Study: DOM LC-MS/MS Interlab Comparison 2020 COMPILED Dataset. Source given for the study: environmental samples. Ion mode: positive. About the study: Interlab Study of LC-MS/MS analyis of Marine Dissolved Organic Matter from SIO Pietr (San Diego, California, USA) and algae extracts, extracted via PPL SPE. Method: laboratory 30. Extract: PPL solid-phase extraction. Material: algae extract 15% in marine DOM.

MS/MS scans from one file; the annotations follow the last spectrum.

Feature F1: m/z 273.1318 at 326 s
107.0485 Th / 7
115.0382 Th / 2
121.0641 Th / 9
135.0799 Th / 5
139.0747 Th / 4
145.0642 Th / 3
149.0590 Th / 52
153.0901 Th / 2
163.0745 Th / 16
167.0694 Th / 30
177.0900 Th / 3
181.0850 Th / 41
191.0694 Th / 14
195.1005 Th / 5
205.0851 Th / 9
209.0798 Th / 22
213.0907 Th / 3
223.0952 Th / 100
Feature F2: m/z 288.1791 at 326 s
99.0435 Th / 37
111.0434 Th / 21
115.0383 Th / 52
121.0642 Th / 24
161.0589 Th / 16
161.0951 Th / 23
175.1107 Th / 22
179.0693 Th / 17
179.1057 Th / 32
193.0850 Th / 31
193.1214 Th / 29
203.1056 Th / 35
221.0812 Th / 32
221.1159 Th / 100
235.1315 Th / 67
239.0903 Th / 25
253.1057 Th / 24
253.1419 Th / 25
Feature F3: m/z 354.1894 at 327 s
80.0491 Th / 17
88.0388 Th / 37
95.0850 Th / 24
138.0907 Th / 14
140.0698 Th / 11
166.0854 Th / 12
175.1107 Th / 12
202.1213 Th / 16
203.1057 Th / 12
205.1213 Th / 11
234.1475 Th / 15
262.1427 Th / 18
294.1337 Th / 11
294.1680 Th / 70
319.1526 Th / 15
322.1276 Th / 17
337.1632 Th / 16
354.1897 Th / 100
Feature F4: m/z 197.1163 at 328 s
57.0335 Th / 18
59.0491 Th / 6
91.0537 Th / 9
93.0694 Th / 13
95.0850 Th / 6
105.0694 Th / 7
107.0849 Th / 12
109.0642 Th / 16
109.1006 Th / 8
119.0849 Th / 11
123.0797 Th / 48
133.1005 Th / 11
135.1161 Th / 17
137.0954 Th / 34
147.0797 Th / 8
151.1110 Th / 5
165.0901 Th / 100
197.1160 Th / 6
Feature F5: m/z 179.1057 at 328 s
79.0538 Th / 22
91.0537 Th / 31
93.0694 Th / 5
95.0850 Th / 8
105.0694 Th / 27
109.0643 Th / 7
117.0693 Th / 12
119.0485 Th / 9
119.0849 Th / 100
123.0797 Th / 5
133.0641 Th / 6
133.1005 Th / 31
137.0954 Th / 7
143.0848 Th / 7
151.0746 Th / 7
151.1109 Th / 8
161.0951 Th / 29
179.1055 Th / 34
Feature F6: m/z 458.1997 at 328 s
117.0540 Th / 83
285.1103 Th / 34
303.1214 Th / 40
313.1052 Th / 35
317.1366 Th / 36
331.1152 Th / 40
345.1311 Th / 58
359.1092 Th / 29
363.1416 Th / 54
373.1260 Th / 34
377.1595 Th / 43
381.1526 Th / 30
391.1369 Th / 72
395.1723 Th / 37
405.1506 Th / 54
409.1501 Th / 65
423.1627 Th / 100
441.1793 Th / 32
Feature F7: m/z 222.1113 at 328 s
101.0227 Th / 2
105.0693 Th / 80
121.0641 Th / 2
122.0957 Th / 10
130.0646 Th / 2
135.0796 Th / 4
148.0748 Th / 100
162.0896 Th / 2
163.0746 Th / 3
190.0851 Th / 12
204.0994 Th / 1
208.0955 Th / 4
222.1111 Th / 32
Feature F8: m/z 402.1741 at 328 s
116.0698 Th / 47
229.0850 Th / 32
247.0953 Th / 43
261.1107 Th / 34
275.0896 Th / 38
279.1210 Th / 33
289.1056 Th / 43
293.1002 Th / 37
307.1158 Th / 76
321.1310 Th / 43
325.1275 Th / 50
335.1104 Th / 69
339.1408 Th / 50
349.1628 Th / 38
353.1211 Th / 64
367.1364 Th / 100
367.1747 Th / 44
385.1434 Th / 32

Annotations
F1 (273.1318): Ion C13H21O6+, likely [M+H]+ of C13H20O6; structure open. (p = 0.98).
Annotated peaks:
107.0485: C7H7O+
121.0641: C8H9O+
135.0799: C9H11O+
139.0747: C8H11O2+
149.0590: C9H9O2+
163.0745: C10H11O2+
167.0694: C9H11O3+
181.0850: C10H13O3+ loss of C3H8O3
191.0694: C11H11O3+ loss of C2H10O3
195.1005: C11H15O3+ loss of C2H6O3
205.0851: C12H13O3+ loss of CH8O3
209.0798: C11H13O4+ loss of C2H8O2
223.0952: C12H15O4+ loss of CH6O2
F2 (288.1791): Ion C14H26NO5+, likely [M+NH4]+ of C14H22O5; structure open.
Annotated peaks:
99.0435: C5H7O2+
111.0434: C6H7O2+
115.0383: C5H7O3+
121.0642: C8H9O+
161.0951: C11H13O+
175.1107: C12H15O+
179.1057: C11H15O2+
193.0850: C11H13O3+ loss of C3H13NO2
193.1214: C12H17O2+ loss of C2H9NO3
203.1056: C13H15O2+ loss of CH11NO3
221.1159: C13H17O3+ loss of CH9NO2
235.1315: C14H19O3+ loss of 2 H2O + NH3
253.1419: C14H21O4+ loss of H2O + NH3
F3 (354.1894): The ion is C18H28NO6+.
Annotated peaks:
80.0491: C5H6N+
88.0388: C3H6NO2+
95.0850: C7H11+
138.0907: C8H12NO+
140.0698: C7H10NO2+
166.0854: C9H12NO2+
175.1107: C12H15O+
202.1213: C13H16NO+
203.1057: C13H15O2+
205.1213: C13H17O2+
234.1475: C14H20NO2+
262.1427: C15H20NO3+ loss of C3H8O3
294.1680: C16H24NO4+ loss of C2H4O2
319.1526: C18H23O5+ loss of H2O + NH3
337.1632: C18H25O6+ loss of NH3
354.1897: C18H28NO6+ precursor
F4 (197.1163): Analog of Methyl jasmonate (CCC=CCC1C(=O)CCC1CC(=O)OC); mass difference -28.0313, -C2H4. Ion C11H17O3+, neutral C11H16O3. The formula is firmer than the structure.
Annotated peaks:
57.0335: C3H5O+
91.0537: C7H7+
93.0694: C7H9+
95.0850: C7H11+
105.0694: C8H9+ loss of C3H8O3
107.0849: C8H11+ loss of C3H6O3
109.0642: C7H9O+ loss of C4H8O2
109.1006: C8H13+ loss of C3H4O3
119.0849: C9H11+ loss of C2H6O3
123.0797: C8H11O+ loss of C3H6O2
133.1005: C10H13+ loss of CH2O2 + H2O
137.0954: C9H13O+ loss of C2H4O2
147.0797: C10H11O+ loss of CH6O2
151.1110: C10H15O+ loss of CH2O2
165.0901: C10H13O2+ loss of CH4O
197.1160: C11H17O3+ precursor
F5 (179.1057): The ion is C11H15O2+.
Annotated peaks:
79.0538: C6H7+
91.0537: C7H7+ loss of C4H8O2
93.0694: C7H9+ loss of C4H6O2
95.0850: C7H11+ loss of C4H4O2
105.0694: C8H9+ loss of C3H6O2
109.0643: C7H9O+ loss of C4H6O
117.0693: C9H9+ loss of C2H6O2
119.0485: C8H7O+ loss of C3H8O
119.0849: C9H11+ loss of C2H4O2
123.0797: C8H11O+ loss of C3H4O
133.0641: C9H9O+ loss of C2H6O
133.1005: C10H13+ loss of CH2O2
137.0954: C9H13O+ loss of C2H2O
143.0848: C11H11+ loss of 2 H2O
151.0746: C9H11O2+ loss of C2H4
151.1109: C10H15O+ loss of CO
161.0951: C11H13O+ loss of H2O
179.1055: C11H15O2+ precursor
F6 (458.1997): Ion C21H32NO10+, likely [M+NH4]+ of C21H28O10; structure open. (p = 0.95).
Annotated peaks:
117.0540: C5H9O3+
313.1052: C18H17O5+
317.1366: C18H21O5+
331.1152: C18H19O6+
345.1311: C19H21O6+
363.1416: C19H23O7+ loss of C2H9NO3
373.1260: C20H21O7+ loss of CH11NO3
381.1526: C19H25O8+ loss of C2H7NO2
391.1369: C20H23O8+ loss of CH9NO2
423.1627: C21H27O9+ loss of H2O + NH3
F7 (222.1113): The ion is C12H16NO3+. (p = 1.00).
Annotated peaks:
105.0693: C8H9+
122.0957: C8H12N+
148.0748: C9H10NO+ loss of C3H6O2
190.0851: C11H12NO2+ loss of CH4O
222.1111: C12H16NO3+ precursor
F8 (402.1741): The ion is C18H28NO9+. (p = 1.00).
Annotated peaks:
261.1107: C15H17O4+
275.0896: C15H15O5+
279.1210: C15H19O5+
289.1056: C16H17O5+
293.1002: C15H17O6+
307.1158: C16H19O6+ loss of C2H9NO3
321.1310: C17H21O6+ loss of CH7NO3
335.1104: C17H19O7+ loss of CH9NO2
353.1211: C17H21O8+ loss of CH7NO
367.1364: C18H23O8+ loss of H2O + NH3
